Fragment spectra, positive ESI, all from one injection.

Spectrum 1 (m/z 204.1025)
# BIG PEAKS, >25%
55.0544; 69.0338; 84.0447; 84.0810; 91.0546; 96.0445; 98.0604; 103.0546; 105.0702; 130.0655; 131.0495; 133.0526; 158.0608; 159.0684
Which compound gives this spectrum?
Ion formula C12H14NO2+; adduct and structure open. Estimated probability 1.00. Energy setting: 80.
Peak formulas, by exact mass: 55.0544 = C4H7+; 69.0338 = C4H5O+; 84.0447 = C4H6NO+; 84.0810 = C5H10N+; 91.0546 = C7H7+; 96.0445 = C5H6NO+; 98.0604 = C5H8NO+; 103.0546 = C8H7+; 105.0702 = C8H9+; 130.0655 = C9H8N+; 131.0495 = C9H7O+; 133.0526 = C8H7NO+•; 158.0608 = C10H8NO+; 159.0684 = C10H9NO+•

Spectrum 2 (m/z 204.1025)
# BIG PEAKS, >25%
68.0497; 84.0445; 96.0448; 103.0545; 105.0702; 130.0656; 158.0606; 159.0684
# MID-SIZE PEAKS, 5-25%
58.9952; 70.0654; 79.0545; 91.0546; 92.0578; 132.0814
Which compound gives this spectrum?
Ion formula C12H14NO2+; adduct and structure open. Estimated probability 1.00. Energy setting: 80.
Peak formulas, by exact mass: 68.0497 = C4H6N+; 70.0654 = C4H8N+; 79.0545 = C6H7+; 84.0445 = C4H6NO+; 91.0546 = C7H7+; 96.0448 = C5H6NO+; 103.0545 = C8H7+; 105.0702 = C8H9+; 130.0656 = C9H8N+; 132.0814 = C9H10N+; 158.0606 = C10H8NO+; 159.0684 = C10H9NO+•

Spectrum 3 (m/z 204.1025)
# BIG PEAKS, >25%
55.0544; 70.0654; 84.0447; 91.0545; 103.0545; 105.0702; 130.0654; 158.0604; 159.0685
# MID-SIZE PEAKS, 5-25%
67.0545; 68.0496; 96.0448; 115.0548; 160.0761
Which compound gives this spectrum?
Ion formula C12H14NO2+; adduct and structure open. Estimated probability 1.00. Energy setting: 80.
Peak formulas, by exact mass: 55.0544 = C4H7+; 67.0545 = C5H7+; 68.0496 = C4H6N+; 70.0654 = C4H8N+; 84.0447 = C4H6NO+; 91.0545 = C7H7+; 96.0448 = C5H6NO+; 103.0545 = C8H7+; 105.0702 = C8H9+; 115.0548 = C9H7+; 130.0654 = C9H8N+; 158.0604 = C10H8NO+; 159.0685 = C10H9NO+•; 160.0761 = C10H10NO+

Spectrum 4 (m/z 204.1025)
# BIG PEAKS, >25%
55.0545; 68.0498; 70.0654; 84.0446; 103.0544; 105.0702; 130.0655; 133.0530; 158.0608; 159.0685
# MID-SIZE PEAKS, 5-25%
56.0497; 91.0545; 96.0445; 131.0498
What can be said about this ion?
Ion formula C12H14NO2+; adduct and structure open. Estimated probability 1.00. Energy setting: 80.
Peak formulas, by exact mass: 55.0545 = C4H7+; 56.0497 = C3H6N+; 68.0498 = C4H6N+; 70.0654 = C4H8N+; 84.0446 = C4H6NO+; 91.0545 = C7H7+; 96.0445 = C5H6NO+; 103.0544 = C8H7+; 105.0702 = C8H9+; 130.0655 = C9H8N+; 131.0498 = C9H7O+; 133.0530 = C8H7NO+•; 158.0608 = C10H8NO+; 159.0685 = C10H9NO+•

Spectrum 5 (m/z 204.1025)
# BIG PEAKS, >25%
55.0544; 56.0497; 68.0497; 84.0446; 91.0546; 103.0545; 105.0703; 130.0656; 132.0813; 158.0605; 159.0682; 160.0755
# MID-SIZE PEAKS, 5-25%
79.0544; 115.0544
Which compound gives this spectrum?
Ion formula C12H14NO2+; adduct and structure open. Estimated probability 0.97. Energy setting: 80.
Peak formulas, by exact mass: 55.0544 = C4H7+; 56.0497 = C3H6N+; 68.0497 = C4H6N+; 79.0544 = C6H7+; 84.0446 = C4H6NO+; 91.0546 = C7H7+; 103.0545 = C8H7+; 105.0703 = C8H9+; 115.0544 = C9H7+; 130.0656 = C9H8N+; 132.0813 = C9H10N+; 158.0605 = C10H8NO+; 159.0682 = C10H9NO+•

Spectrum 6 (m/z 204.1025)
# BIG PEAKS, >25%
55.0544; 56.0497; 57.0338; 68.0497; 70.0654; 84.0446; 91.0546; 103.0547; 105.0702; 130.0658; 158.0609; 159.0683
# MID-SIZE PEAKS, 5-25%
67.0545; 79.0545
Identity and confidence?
Ion formula C12H14NO2+; adduct and structure open. Estimated probability 1.00. Energy setting: 80.
Peak formulas, by exact mass: 55.0544 = C4H7+; 56.0497 = C3H6N+; 57.0338 = C3H5O+; 67.0545 = C5H7+; 68.0497 = C4H6N+; 70.0654 = C4H8N+; 79.0545 = C6H7+; 84.0446 = C4H6NO+; 91.0546 = C7H7+; 103.0547 = C8H7+; 105.0702 = C8H9+; 130.0658 = C9H8N+; 158.0609 = C10H8NO+; 159.0683 = C10H9NO+•

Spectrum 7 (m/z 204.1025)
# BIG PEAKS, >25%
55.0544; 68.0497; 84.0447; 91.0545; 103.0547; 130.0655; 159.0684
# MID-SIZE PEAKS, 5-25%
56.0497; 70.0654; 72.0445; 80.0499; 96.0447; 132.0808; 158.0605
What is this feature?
Ion formula C12H14NO2+; adduct and structure open. Estimated probability 0.97. Energy setting: 80.
Peak formulas, by exact mass: 55.0544 = C4H7+; 56.0497 = C3H6N+; 68.0497 = C4H6N+; 70.0654 = C4H8N+; 72.0445 = C3H6NO+; 80.0499 = C5H6N+; 84.0447 = C4H6NO+; 91.0545 = C7H7+; 96.0447 = C5H6NO+; 103.0547 = C8H7+; 130.0655 = C9H8N+; 132.0808 = C9H10N+; 158.0605 = C10H8NO+; 159.0684 = C10H9NO+•

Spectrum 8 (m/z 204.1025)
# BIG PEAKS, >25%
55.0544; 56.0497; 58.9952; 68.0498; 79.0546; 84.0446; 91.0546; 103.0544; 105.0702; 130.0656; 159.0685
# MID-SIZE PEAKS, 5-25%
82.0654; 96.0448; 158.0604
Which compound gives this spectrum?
Ion formula C12H14NO2+; adduct and structure open. Estimated probability 0.91. Energy setting: 80.
Peak formulas, by exact mass: 55.0544 = C4H7+; 56.0497 = C3H6N+; 68.0498 = C4H6N+; 79.0546 = C6H7+; 82.0654 = C5H8N+; 84.0446 = C4H6NO+; 91.0546 = C7H7+; 96.0448 = C5H6NO+; 103.0544 = C8H7+; 105.0702 = C8H9+; 130.0656 = C9H8N+; 158.0604 = C10H8NO+; 159.0685 = C10H9NO+•

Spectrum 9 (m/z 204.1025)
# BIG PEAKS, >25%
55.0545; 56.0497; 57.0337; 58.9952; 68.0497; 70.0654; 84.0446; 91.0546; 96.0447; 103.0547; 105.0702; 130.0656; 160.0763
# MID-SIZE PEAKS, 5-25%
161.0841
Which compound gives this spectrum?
Ion formula C12H14NO2+; adduct and structure open. Estimated probability 0.91. Energy setting: 80.
Peak formulas, by exact mass: 55.0545 = C4H7+; 56.0497 = C3H6N+; 57.0337 = C3H5O+; 68.0497 = C4H6N+; 70.0654 = C4H8N+; 84.0446 = C4H6NO+; 91.0546 = C7H7+; 96.0447 = C5H6NO+; 103.0547 = C8H7+; 105.0702 = C8H9+; 130.0656 = C9H8N+; 160.0763 = C10H10NO+; 161.0841 = C10H11NO+•

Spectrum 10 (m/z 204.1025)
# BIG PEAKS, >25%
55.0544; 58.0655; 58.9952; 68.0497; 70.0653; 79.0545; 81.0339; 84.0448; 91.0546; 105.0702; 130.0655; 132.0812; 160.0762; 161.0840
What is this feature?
Ion formula C12H14NO2+; adduct and structure open. Estimated probability 0.99. Energy setting: 80.
Peak formulas, by exact mass: 55.0544 = C4H7+; 58.0655 = C3H8N+; 68.0497 = C4H6N+; 70.0653 = C4H8N+; 79.0545 = C6H7+; 81.0339 = C5H5O+; 84.0448 = C4H6NO+; 91.0546 = C7H7+; 105.0702 = C8H9+; 130.0655 = C9H8N+; 132.0812 = C9H10N+; 160.0762 = C10H10NO+; 161.0840 = C10H11NO+•

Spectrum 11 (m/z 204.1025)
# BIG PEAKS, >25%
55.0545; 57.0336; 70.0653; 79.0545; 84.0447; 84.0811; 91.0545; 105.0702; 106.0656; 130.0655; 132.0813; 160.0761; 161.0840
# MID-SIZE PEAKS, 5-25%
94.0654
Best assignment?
Ion formula C12H14NO2+; adduct and structure open. Estimated probability 0.99. Energy setting: 80.
Peak formulas, by exact mass: 55.0545 = C4H7+; 57.0336 = C3H5O+; 70.0653 = C4H8N+; 79.0545 = C6H7+; 84.0447 = C4H6NO+; 84.0811 = C5H10N+; 91.0545 = C7H7+; 94.0654 = C6H8N+; 105.0702 = C8H9+; 106.0656 = C7H8N+; 130.0655 = C9H8N+; 132.0813 = C9H10N+; 160.0761 = C10H10NO+; 161.0840 = C10H11NO+•

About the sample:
MS platform: Thermo Orbitrap Exploris 480
Study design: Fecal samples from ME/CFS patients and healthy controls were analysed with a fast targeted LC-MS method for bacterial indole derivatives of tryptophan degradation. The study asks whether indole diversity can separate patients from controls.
Material: feces
Extract: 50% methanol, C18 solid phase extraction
Clinical group: ME/CFS patient
This injection: chromatography: Reversed phase; CORTECS UPLC T3 (50 x 2.1mm, 1.6um); sample source: Fecal sample
Title: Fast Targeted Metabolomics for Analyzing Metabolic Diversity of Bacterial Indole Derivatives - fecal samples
